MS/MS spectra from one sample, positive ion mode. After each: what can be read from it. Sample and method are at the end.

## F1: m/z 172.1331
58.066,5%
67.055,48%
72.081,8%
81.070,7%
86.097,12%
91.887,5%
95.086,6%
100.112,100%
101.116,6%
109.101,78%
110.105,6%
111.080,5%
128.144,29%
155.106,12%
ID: Ion formula C9H18NO2+; adduct and structure open. Observed at 421 s.
Peak assignments: 67.055: C5H7+; 81.070: C6H9+ (C3H9NO2 lost); 95.086: C7H11+ (C2H7NO2 lost); 109.101: C8H13+ (CH5NO2 lost); 111.080: C7H11O+ (C2H7NO lost); 155.106: C9H15O2+ (NH3 lost)

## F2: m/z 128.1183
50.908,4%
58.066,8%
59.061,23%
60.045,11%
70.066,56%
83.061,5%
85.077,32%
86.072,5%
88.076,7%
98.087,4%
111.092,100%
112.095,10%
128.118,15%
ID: Ion formula C6H14N3+; adduct and structure open. Observed at 447 s.
Candidates for C6H13N3 [M+H]+, with the chance of each: 2-(2-methyl-4,5-dihydroimidazol-1-yl)ethanamine, CC1=NCCN1CCN, p=0.10; not listed, p=0.90
Peak assignments: 58.066: C3H8N+ (C3H6N2 lost); 59.061: C2H7N2+ (C4H7N lost); 70.066: C4H8N+ (C2H6N2 lost); 83.061: C4H7N2+ (C2H7N lost); 85.077: C4H9N2+ (C2H5N lost); 86.072: C3H8N3+ (C3H6 lost); 111.092: C6H11N2+ (NH3 lost); 128.118: precursor

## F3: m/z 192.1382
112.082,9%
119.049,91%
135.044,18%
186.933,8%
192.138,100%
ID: Ion formula C12H18NO+; adduct and structure open. Observed at 443 s.
Peak assignments: 119.049: C8H7O+ (C4H11N lost); 192.138: precursor

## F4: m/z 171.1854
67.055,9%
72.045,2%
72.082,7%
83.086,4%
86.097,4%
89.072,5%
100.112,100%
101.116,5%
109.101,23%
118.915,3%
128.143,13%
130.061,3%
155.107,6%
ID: Ion C10H23N2+, likely [M+H]+ of C10H22N2; structure open. Observed at 446 s.
Peak assignments: 67.055: C5H7+; 72.082: C4H10N+ (C6H13N lost); 86.097: C5H12N+ (C5H11N lost); 100.112: C6H14N+ (C4H9N lost); 128.143: C8H18N+ (C2H5N lost)

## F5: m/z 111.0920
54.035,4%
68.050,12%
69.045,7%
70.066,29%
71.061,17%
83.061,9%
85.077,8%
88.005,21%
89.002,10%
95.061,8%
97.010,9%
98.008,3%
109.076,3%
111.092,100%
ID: Ion formula C6H11N2+; adduct and structure open. Observed at 465 s.
Peak assignments: 54.035: C3H4N+ (C3H7N lost); 68.050: C4H6N+ (C2H5N lost); 69.045: C3H5N2+ (C3H6 lost); 70.066: C4H8N+ (C2H3N lost); 71.061: C3H7N2+ (C3H4 lost); 83.061: C4H7N2+ (C2H4 lost); 85.077: C4H9N2+ (C2H2 lost); 95.061: C5H7N2+ (CH4 lost); 111.092: precursor

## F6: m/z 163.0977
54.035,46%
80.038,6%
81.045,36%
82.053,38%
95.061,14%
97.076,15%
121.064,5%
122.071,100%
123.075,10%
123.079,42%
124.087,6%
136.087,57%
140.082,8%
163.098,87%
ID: Ion formula C8H11N4+; adduct and structure open. Observed at 461 s.
Peak assignments: 54.035: C3H4N+; 81.045: C4H5N2+ (C4H6N2 lost); 95.061: C5H7N2+ (C3H4N2 lost); 97.076: C5H9N2+ (C3H2N2 lost); 122.071: C6H8N3+ (C2H3N lost); 123.079: C6H9N3+•; 124.087: C6H10N3+ (C2HN lost); 136.087: C7H10N3+ (HCN lost); 163.098: precursor

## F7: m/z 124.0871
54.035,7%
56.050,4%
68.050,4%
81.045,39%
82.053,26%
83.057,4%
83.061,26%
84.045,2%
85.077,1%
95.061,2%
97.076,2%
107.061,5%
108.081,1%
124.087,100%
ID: Ion formula C6H10N3+; adduct and structure open. Observed at 465 s.
Peak assignments: 54.035: C3H4N+ (C3H6N2 lost); 56.050: C3H6N+ (C3H4N2 lost); 68.050: C4H6N+ (C2H4N2 lost); 81.045: C4H5N2+ (C2H5N lost); 83.061: C4H7N2+ (C2H3N lost); 95.061: C5H7N2+ (CH3N lost); 97.076: C5H9N2+ (HCN lost); 107.061: C6H7N2+ (NH3 lost); 124.087: precursor

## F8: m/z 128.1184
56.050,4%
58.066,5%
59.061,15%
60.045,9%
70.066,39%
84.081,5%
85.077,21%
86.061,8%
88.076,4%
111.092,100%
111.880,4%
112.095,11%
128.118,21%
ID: Ion formula C6H14N3+; adduct and structure open. Observed at 459 s.
Candidates for C6H13N3 [M+H]+, with the chance of each: 2-(2-methyl-4,5-dihydroimidazol-1-yl)ethanamine, CC1=NCCN1CCN, p=0.10; not listed, p=0.90
Peak assignments: 58.066: C3H8N+ (C3H6N2 lost); 59.061: C2H7N2+ (C4H7N lost); 70.066: C4H8N+ (C2H6N2 lost); 84.081: C5H10N+ (CH4N2 lost); 85.077: C4H9N2+ (C2H5N lost); 111.092: C6H11N2+ (NH3 lost); 128.118: precursor

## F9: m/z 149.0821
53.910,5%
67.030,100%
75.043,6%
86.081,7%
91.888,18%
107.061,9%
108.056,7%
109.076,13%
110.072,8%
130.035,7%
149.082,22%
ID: Ion C7H9N4+, likely [M+H]+ of C7H8N4; structure open. Observed at 450 s.
Candidates for C7H8N4 [M+H]+, with the chance of each: (2,6-dimethylpyrimidin-4-yl)cyanamide, Cc1cc(NC#N)nc(C)n1, p=0.39; (4,6-Dimethylpyrimidin-2-yl)cyanamide, Cc1cc(C)nc(NC#N)n1, p=0.28; 5,7-dimethyl-[1,2,4]triazolo[1,5-a]pyrimidine, Cc1cc(C)n2ncnc2n1, p=0.06; not listed, p=0.27
Peak assignments: 67.030: C3H3N2+ (C4H6N2 lost); 107.061: C6H7N2+ (CH2N2 lost); 108.056: C5H6N3+ (C2H3N lost); 109.076: C6H9N2+ (CN2 lost); 110.072: C5H8N3+ (C2HN lost); 149.082: precursor

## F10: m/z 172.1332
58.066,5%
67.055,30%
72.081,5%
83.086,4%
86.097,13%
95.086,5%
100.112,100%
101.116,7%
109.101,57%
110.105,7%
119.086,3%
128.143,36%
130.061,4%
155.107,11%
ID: Ion formula C9H18NO2+; adduct and structure open. Observed at 431 s.
Peak assignments: 67.055: C5H7+; 95.086: C7H11+ (C2H7NO2 lost); 109.101: C8H13+ (CH5NO2 lost); 155.107: C9H15O2+ (NH3 lost)

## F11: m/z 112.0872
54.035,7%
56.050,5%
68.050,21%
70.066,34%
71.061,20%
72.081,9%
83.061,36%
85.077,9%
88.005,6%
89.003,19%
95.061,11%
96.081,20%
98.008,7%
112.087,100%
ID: Ion formula C5H10N3+; adduct and structure open. Observed at 462 s.
Peak assignments: 54.035: C3H4N+ (C2H6N2 lost); 56.050: C3H6N+ (C2H4N2 lost); 68.050: C4H6N+ (CH4N2 lost); 70.066: C4H8N+ (CH2N2 lost); 71.061: C3H7N2+ (C2H3N lost); 72.081: C4H10N+ (CN2 lost); 83.061: C4H7N2+ (CH3N lost); 85.077: C4H9N2+ (HCN lost); 95.061: C5H7N2+ (NH3 lost); 112.087: precursor

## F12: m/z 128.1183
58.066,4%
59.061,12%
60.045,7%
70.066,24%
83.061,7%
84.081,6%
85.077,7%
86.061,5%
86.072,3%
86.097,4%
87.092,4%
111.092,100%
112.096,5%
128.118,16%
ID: Ion formula C6H14N3+; adduct and structure open. Observed at 469 s.
Candidates for C6H13N3 [M+H]+, with the chance of each: 2-(2-methyl-4,5-dihydroimidazol-1-yl)ethanamine, CC1=NCCN1CCN, p=0.10; not listed, p=0.90
Peak assignments: 58.066: C3H8N+ (C3H6N2 lost); 59.061: C2H7N2+ (C4H7N lost); 70.066: C4H8N+ (C2H6N2 lost); 83.061: C4H7N2+ (C2H7N lost); 84.081: C5H10N+ (CH4N2 lost); 85.077: C4H9N2+ (C2H5N lost); 111.092: C6H11N2+ (NH3 lost); 128.118: precursor

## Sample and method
Instrument: Q Exactive
Study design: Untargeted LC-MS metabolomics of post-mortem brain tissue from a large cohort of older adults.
Run type: blank
Project: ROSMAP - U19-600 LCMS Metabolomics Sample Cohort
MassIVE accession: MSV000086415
